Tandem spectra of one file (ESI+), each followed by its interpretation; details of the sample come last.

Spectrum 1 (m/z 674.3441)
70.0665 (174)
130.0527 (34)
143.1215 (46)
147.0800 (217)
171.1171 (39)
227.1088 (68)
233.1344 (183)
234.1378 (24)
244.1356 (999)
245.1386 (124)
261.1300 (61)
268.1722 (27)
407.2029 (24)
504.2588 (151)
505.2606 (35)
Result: Likely formula C32H47N7O9 ([M+H]+, ion C32H48N7O9+). Retention 136 s.
Structure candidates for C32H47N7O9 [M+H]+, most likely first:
- 0.45 CC(N)C(=O)NC(C(=O)N1CCCC1C(=O)NC(Cc1ccc(O)cc1)C(=O)N1CCCC1C(=O)NC(CCC(N)=O)C(=O)O)C(C)C
- 0.55 something else
Fragment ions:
- 70.0665 C4H8N+
- 147.0800 C10H11O+
- 233.1344 C7H17N6O3+
- 261.1300 C8H17N6O4+

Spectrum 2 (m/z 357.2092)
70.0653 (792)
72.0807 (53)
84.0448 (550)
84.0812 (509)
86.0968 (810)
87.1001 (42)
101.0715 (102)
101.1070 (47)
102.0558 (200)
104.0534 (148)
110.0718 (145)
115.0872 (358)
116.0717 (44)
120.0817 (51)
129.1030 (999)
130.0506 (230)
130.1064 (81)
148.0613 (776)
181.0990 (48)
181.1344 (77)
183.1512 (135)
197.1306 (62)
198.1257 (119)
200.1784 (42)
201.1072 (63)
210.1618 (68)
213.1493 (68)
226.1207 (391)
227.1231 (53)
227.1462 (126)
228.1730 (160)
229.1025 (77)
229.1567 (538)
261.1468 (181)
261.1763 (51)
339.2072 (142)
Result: Likely formula C16H28N4O5 ([M+H]+, ion C16H29N4O5+). Retention 86 s.
Fragment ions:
- 70.0653 C4H8N+
- 72.0807 C4H10N+
- 84.0448 C4H6NO+
- 84.0812 C5H10N+
- 86.0968 C5H12N+
- 101.0715 C4H9N2O+
- 101.1070 C5H13N2+
- 102.0558 C4H8NO2+
- 110.0718 C5H8N3+
- 115.0872 C5H11N2O+
- 116.0717 C5H10NO2+
- 120.0817 C8H10N+
- 129.1030 C6H13N2O+
- 130.0506 C5H8NO3+
- 148.0613 C5H10NO4+
- 181.1344 C10H17N2O+ (C6H12N2O4 lost)
- 198.1257 C14H16N+ (C2H13N3O5 lost)
- 213.1493 C12H21O3+ (C4H8N4O2 lost)

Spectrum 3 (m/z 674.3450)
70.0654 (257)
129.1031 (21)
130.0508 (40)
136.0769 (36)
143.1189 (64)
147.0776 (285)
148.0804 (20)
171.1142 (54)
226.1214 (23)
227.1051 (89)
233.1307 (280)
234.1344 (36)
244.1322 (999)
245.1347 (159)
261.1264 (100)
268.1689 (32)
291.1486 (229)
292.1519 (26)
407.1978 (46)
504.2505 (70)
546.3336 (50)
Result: Likely formula C32H47N7O9 ([M+H]+, ion C32H48N7O9+). Retention 90 s.
Structure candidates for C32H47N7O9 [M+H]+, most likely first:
- 0.45 CC(N)C(=O)NC(C(=O)N1CCCC1C(=O)NC(Cc1ccc(O)cc1)C(=O)N1CCCC1C(=O)NC(CCC(N)=O)C(=O)O)C(C)C
- 0.55 something else
Fragment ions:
- 70.0654 C4H8N+
- 143.1189 C7H15N2O+
- 147.0776 C5H11N2O3+
- 171.1142 C8H15N2O2+
- 233.1307 C18H17+
- 261.1264 C19H17O+
- 291.1486 C19H19N2O+
- 504.2505 C29H34N3O5+ (C3H14N4O4 lost)

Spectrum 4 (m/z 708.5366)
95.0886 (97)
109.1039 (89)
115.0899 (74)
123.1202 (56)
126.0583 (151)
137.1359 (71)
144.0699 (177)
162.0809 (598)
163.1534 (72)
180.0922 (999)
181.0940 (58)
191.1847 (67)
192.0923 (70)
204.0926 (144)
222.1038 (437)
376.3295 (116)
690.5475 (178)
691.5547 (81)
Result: The ion is C41H74NO8+. Class: Prenol lipids. Retention 911 s.

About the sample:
Source: Burkholderia
Instrument: impact
Strain: Burkholderia cenocepacia J2315 hmgA variant
Medium: LB
Genotype: hmgA variant
Extract: solid-phase extraction
Time: 48 h
Data set: Burkholderia trimethoprim LB
